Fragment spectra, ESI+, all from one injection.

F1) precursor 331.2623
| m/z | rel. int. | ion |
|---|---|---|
| 55.054 | 11 | C4H7+ |
| 57.071 | 15 | C4H9+ |
| 67.054 | 11 | C5H7+ |
| 69.070 | 22 | C5H9+ |
| 71.086 | 16 | C5H11+ |
| 81.070 | 13 | C6H9+ |
| 91.055 | 12 | C7H7+ |
| 95.050 | 16 | C6H7O+ |
| 95.085 | 19 | C7H11+ |
| 105.070 | 15 | C8H9+ |
| 121.101 | 16 | C9H13+ |
| 133.100 | 15 | C10H13+ |
| 147.117 | 14 | C11H15+ |
| 149.131 | 14 | C11H17+ |
| 159.116 | 15 | C12H15+ |
| 173.095 | 10 | C12H13O+ |
| 177.127 | 21 | C12H17O+ |
| 201.163 | 17 | C15H21+ |
| 215.178 | 23 | C16H23+ |
| 233.189 | 40 | C16H25O+ (loss of C6H10O) |
| 243.172 | 27 |  |
| 247.205 | 20 | C17H27O+ (loss of C5H8O) |
| 271.239 | 11 |  |
| 285.255 | 13 |  |
| 295.242 | 16 | C22H31+ (loss of 2 H2O) |
| 303.266 | 19 | C21H35O+ (loss of CO) |
| 313.252 | 75 | C22H33O+ (loss of H2O) |
| 331.262 | 100 | precursor |
Call: Ion formula C22H35O2+; adduct and structure open. Estimated probability 1.00.

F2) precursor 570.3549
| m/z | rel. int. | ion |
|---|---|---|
| 86.097 | 4 |  |
| 104.107 | 39 | C5H14NO+ |
| 184.073 | 100 | C5H15NO4P+ |
| 511.270 | 7 |  |
| 552.344 | 4 | C30H51NO6P+ (loss of H2O) |
| 570.353 | 48 | precursor |
Call: [M+H]+ of LPC 22:5, C30H52NO7P (rule-based lipid annotation).

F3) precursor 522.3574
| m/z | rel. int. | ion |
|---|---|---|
| 104.107 | 13 | C5H14NO+ |
| 184.073 | 100 | C5H15NO4P+ |
| 522.354 | 18 | precursor |
Call: [M+H]+ of LPC 18:1, C26H52NO7P (rule-based lipid annotation).

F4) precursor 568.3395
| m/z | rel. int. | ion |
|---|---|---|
| 86.096 | 11 | C5H12N+ |
| 104.107 | 100 | C5H14NO+ |
| 146.981 | 5 | C2H5NaO4P+ |
| 509.263 | 81 | C25H43NaO7P+ (loss of C3H9N) |
| 510.267 | 7 |  |
| 568.337 | 78 | precursor |
Call: Likely formula C28H52NO7P ([M+Na]+, ion C28H52NNaO7P+). Estimated probability 0.94.

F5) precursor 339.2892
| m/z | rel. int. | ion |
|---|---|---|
| 43.054 | 3 | C3H7+ |
| 55.054 | 19 | C4H7+ |
| 57.034 | 17 | C3H5O+ |
| 57.070 | 9 | C4H9+ |
| 67.053 | 5 |  |
| 69.070 | 37 | C5H9+ |
| 71.086 | 5 | C5H11+ |
| 79.054 | 4 | C6H7+ |
| 81.070 | 20 | C6H9+ |
| 83.086 | 24 | C6H11+ |
| 85.064 | 3 | C5H9O+ |
| 93.069 | 4 | C7H9+ |
| 95.086 | 19 | C7H11+ |
| 95.114 | 4 |  |
| 97.101 | 18 | C7H13+ |
| 107.084 | 6 | C8H11+ |
| 109.100 | 8 | C8H13+ |
| 111.080 | 5 | C7H11O+ |
| 111.116 | 13 | C8H15+ |
| 113.094 | 3 |  |
| 121.100 | 24 | C9H13+ |
| 123.117 | 4 | C9H15+ |
| 125.097 | 5 |  |
| 135.115 | 15 |  |
| 137.129 | 3 |  |
| 151.147 | 4 | C11H19+ |
| 247.236 | 5 |  |
| 339.288 | 100 | precursor |
Call: Likely formula C21H40O4 ([M+H-H2O]+, ion C21H39O3+). Estimated probability 0.96.

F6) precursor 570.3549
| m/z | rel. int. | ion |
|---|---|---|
| 86.096 | 4 | C5H12N+ |
| 104.107 | 90 | C5H14NO+ |
| 184.073 | 95 | C5H15NO4P+ |
| 552.345 | 21 | C30H51NO6P+ (loss of H2O) |
| 570.354 | 100 | precursor |
Call: Level 3: LPC 22:5 | C30H52NO7P | [M+H]+.

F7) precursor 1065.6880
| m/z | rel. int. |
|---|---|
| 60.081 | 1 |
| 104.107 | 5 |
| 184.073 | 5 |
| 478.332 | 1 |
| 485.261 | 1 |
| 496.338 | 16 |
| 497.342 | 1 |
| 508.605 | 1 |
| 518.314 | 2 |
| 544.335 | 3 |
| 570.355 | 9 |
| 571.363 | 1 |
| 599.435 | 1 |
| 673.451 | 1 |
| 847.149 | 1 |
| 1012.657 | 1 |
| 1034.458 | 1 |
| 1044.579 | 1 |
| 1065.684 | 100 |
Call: Unknown.

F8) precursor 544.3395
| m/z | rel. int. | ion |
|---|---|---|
| 86.096 | 19 | C5H12N+ |
| 146.981 | 52 | C2H5NaO4P+ |
| 184.072 | 5 |  |
| 339.288 | 17 | C21H39O3+ |
| 485.264 | 100 | C23H43NaO7P+ (loss of C3H9N) |
| 486.267 | 7 |  |
| 544.337 | 97 | precursor |
Call: Likely formula C26H52NO7P ([M+Na]+, ion C26H52NNaO7P+). Likely class: Glycerophospholipids. Estimated probability 0.98.

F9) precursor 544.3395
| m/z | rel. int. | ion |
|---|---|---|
| 86.096 | 15 | C5H12N+ |
| 104.107 | 13 | C5H14NO+ |
| 146.982 | 37 | C2H5NaO4P+ |
| 184.073 | 42 |  |
| 339.288 | 11 | C21H39O3+ |
| 485.263 | 84 | C23H43NaO7P+ (loss of C3H9N) |
| 486.265 | 5 |  |
| 526.326 | 3 |  |
| 544.336 | 100 | precursor |
Call: Likely formula C26H52NO7P ([M+Na]+, ion C26H52NNaO7P+). Likely class: Glycerophospholipids. Estimated probability 0.94.

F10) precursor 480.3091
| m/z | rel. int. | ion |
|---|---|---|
| 44.050 | 100 | C2H6N+ |
| 62.060 | 23 | C2H8NO+ |
| 104.106 | 4 |  |
| 142.024 | 3 |  |
| 155.009 | 4 | C3H8O5P+ |
| 216.061 | 4 |  |
| 265.250 | 3 |  |
| 308.293 | 8 | C20H38NO+ |
| 339.288 | 92 | C21H39O3+ |
| 340.290 | 6 |  |
Call: Level 3: LPE 18:1 | C23H46NO7P | [M+H]+.

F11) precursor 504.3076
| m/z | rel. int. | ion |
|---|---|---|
| 44.050 | 100 | C2H6N+ |
| 62.060 | 31 | C2H8NO+ |
| 81.070 | 4 |  |
| 198.053 | 3 |  |
| 216.061 | 4 |  |
| 289.252 | 6 | C20H33O+ |
| 332.294 | 7 | C22H38NO+ |
| 345.276 | 3 |  |
| 363.288 | 88 | C23H39O3+ |
| 364.290 | 6 |  |
| 486.296 | 4 | C25H45NO6P+ (loss of H2O) |
Call: Level 3: LPE 20:3 | C25H46NO7P | [M+H]+. The chain is known only by its carbons and double bonds.

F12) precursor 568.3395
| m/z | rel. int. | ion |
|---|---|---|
| 86.096 | 11 | C5H12N+ |
| 104.107 | 100 | C5H14NO+ |
| 146.981 | 6 | C2H5NaO4P+ |
| 509.263 | 73 | C25H43NaO7P+ (loss of C3H9N) |
| 510.266 | 5 |  |
| 568.336 | 68 | precursor |
Call: Likely formula C28H52NO7P ([M+Na]+, ion C28H52NNaO7P+). Estimated probability 0.94.

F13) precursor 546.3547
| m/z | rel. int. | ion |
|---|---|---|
| 86.096 | 5 | C5H12N+ |
| 104.107 | 90 | C5H14NO+ |
| 184.073 | 90 | C5H15NO4P+ |
| 528.344 | 14 | C28H51NO6P+ (loss of H2O) |
| 546.355 | 100 | precursor |
Call: lysophosphatidylcholine; LPC 20:3; C28H52NO7P; [M+H]+.

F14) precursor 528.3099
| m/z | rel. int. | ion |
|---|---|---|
| 44.050 | 100 | C2H6N+ |
| 62.060 | 36 | C2H8NO+ |
| 81.070 | 3 |  |
| 86.097 | 4 |  |
| 95.085 | 3 |  |
| 98.984 | 4 |  |
| 104.107 | 25 |  |
| 119.086 | 4 |  |
| 216.062 | 4 | C5H15NO6P+ |
| 240.098 | 3 |  |
| 313.256 | 3 |  |
| 339.289 | 5 | C21H39O3+ |
| 356.293 | 6 | C24H38NO+ |
| 387.288 | 80 | C25H39O3+ |
| 388.293 | 4 |  |
| 498.783 | 5 |  |
| 510.296 | 6 | C27H45NO6P+ (loss of H2O) |
Call: lysophosphatidylethanolamine; LPE 22:5; C27H46NO7P; [M+H]+.

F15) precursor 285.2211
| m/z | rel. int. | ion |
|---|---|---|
| 43.055 | 69 | C3H7+ |
| 57.070 | 28 | C4H9+ |
| 67.054 | 31 | C5H7+ |
| 69.070 | 12 | C5H9+ |
| 85.102 | 9 | C6H13+ |
| 91.055 | 11 | C7H7+ |
| 105.070 | 18 | C8H9+ |
| 117.070 | 32 | C9H9+ |
| 129.069 | 31 | C10H9+ |
| 131.085 | 82 | C10H11+ |
| 141.069 | 67 | C11H9+ |
| 143.085 | 13 | C11H11+ |
| 155.085 | 22 | C12H11+ |
| 157.100 | 14 | C12H13+ |
| 159.079 | 26 | C11H11O+ |
| 159.115 | 8 |  |
| 169.100 | 22 | C13H13+ |
| 171.116 | 12 | C13H15+ |
| 173.096 | 8 | C12H13O+ |
| 181.102 | 9 |  |
| 183.116 | 100 | C14H15+ |
| 197.132 | 38 | C15H17+ (loss of C5H12O) |
| 201.127 | 13 | C14H17O+ (loss of C6H12) |
| 201.164 | 17 | C15H21+ (loss of C5H8O) |
| 225.163 | 15 | C17H21+ (loss of C3H8O) |
| 241.194 | 12 | C18H25+ (loss of C2H4O) |
| 267.209 | 82 | C20H27+ (loss of H2O) |
| 285.220 | 58 | precursor |
Call: Ion formula C20H29O+; adduct and structure open. Estimated probability 1.00.

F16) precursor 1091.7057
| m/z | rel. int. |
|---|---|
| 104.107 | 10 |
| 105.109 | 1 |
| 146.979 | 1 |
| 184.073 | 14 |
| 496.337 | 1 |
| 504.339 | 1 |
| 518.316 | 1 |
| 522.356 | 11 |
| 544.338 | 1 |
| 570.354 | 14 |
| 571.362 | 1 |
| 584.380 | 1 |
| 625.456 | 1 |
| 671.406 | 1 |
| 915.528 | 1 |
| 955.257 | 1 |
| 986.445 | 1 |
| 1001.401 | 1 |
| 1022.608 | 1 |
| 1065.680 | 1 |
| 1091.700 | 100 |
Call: Not annotated.

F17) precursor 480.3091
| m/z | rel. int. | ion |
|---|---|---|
| 44.050 | 100 | C2H6N+ |
| 62.060 | 25 | C2H8NO+ |
| 95.085 | 4 |  |
| 155.010 | 3 |  |
| 265.251 | 4 | C18H33O+ |
| 308.295 | 11 |  |
| 339.289 | 96 | C21H39O3+ |
| 340.291 | 7 |  |
| 462.295 | 3 |  |
Call: lysophosphatidylethanolamine; LPE 18:1; C23H46NO7P; [M+H]+.

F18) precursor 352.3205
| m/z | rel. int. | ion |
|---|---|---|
| 43.054 | 7 | C3H7+ |
| 57.070 | 41 | C4H9+ |
| 67.054 | 41 | C5H7+ |
| 69.070 | 40 | C5H9+ |
| 71.086 | 31 | C5H11+ |
| 79.055 | 15 | C6H7+ |
| 81.070 | 99 | C6H9+ |
| 83.086 | 26 | C6H11+ |
| 93.070 | 17 | C7H9+ |
| 95.086 | 100 | C7H11+ |
| 97.102 | 6 | C7H13+ |
| 109.101 | 60 | C8H13+ |
| 123.117 | 48 | C9H15+ |
| 135.116 | 10 | C10H15+ |
| 137.095 | 20 | C9H13O+ |
| 137.132 | 11 | C10H17+ |
| 139.116 | 6 |  |
| 141.126 | 28 |  |
| 149.132 | 7 | C11H17+ |
| 153.126 | 6 | C10H17O+ |
| 161.131 | 13 |  |
| 177.125 | 8 |  |
| 177.164 | 13 | C13H21+ |
| 179.143 | 13 | C12H19O+ |
| 207.018 | 6 |  |
| 217.195 | 9 |  |
| 279.229 | 8 |  |
| 335.293 | 47 | C22H39O2+ (loss of NH3) |
Call: Ion formula C22H42NO2+; adduct and structure open. Estimated probability 1.00.

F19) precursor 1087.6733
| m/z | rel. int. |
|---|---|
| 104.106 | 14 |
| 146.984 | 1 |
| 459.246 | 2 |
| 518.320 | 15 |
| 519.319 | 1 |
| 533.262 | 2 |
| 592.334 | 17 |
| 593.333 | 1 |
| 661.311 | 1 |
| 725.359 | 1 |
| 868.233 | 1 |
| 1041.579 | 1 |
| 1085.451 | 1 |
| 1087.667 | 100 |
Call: Unknown.

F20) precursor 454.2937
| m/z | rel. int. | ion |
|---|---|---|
| 44.050 | 100 | C2H6N+ |
| 62.061 | 17 | C2H8NO+ |
| 85.101 | 5 | C6H13+ |
| 142.028 | 3 |  |
| 247.203 | 4 |  |
| 282.276 | 4 |  |
| 313.273 | 95 | C19H37O3+ |
| 314.273 | 6 |  |
| 393.241 | 7 |  |
| 436.274 | 4 |  |
| 454.295 | 3 | precursor |
Call: Fragments are those of a lysophosphatidylethanolamine. Mass fits LPE 16:0, C21H44NO7P, as [M+H]+.

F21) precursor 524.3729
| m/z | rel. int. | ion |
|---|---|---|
| 69.070 | 5 | C5H9+ |
| 86.097 | 12 | C5H12N+ |
| 95.086 | 5 | C7H11+ |
| 104.107 | 100 | C5H14NO+ |
| 105.111 | 26 |  |
| 106.114 | 8 |  |
| 125.059 | 5 | C7H9O2+ |
| 163.146 | 8 |  |
| 184.072 | 78 | C5H15NO4P+ |
| 185.076 | 28 |  |
| 186.076 | 28 | C8H12NO4+ |
| 187.148 | 4 | C14H19+ |
| 189.162 | 5 |  |
| 205.158 | 7 | C14H21O+ |
| 223.167 | 25 |  |
| 249.184 | 11 | C16H25O2+ |
| 285.223 | 7 |  |
| 301.289 | 9 |  |
| 329.285 | 16 |  |
| 331.225 | 8 |  |
| 339.287 | 7 |  |
| 347.294 | 14 | C23H39O2+ |
| 365.304 | 6 | C23H41O3+ |
| 471.345 | 10 | C23H52O7P+ (loss of C3H3N) |
| 481.235 | 5 |  |
| 489.356 | 49 |  |
| 490.358 | 5 |  |
| 506.350 | 24 |  |
Call: Lipid: LPC 18:0 (C26H54NO7P, [M+H]+).

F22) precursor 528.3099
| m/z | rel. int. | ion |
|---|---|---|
| 44.050 | 100 | C2H6N+ |
| 62.060 | 54 | C2H8NO+ |
| 67.055 | 6 | C5H7+ |
| 104.107 | 12 |  |
| 157.101 | 3 |  |
| 198.053 | 3 |  |
| 216.062 | 6 | C5H15NO6P+ |
| 295.244 | 5 |  |
| 313.250 | 10 |  |
| 356.294 | 6 | C24H38NO+ |
| 387.288 | 69 | C25H39O3+ |
| 469.270 | 4 | C25H42O6P+ (loss of C2H5NO) |
| 510.292 | 3 |  |
Call: lysophosphatidylethanolamine; LPE 22:5; C27H46NO7P; [M+H]+. Double-bond position and branching are not determined.

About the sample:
Organism: Homo sapiens
Instrument: 6545 Q-TOF LC/MS
Title: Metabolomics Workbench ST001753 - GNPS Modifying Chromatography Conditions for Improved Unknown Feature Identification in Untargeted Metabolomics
Tags: GNPS
MassIVE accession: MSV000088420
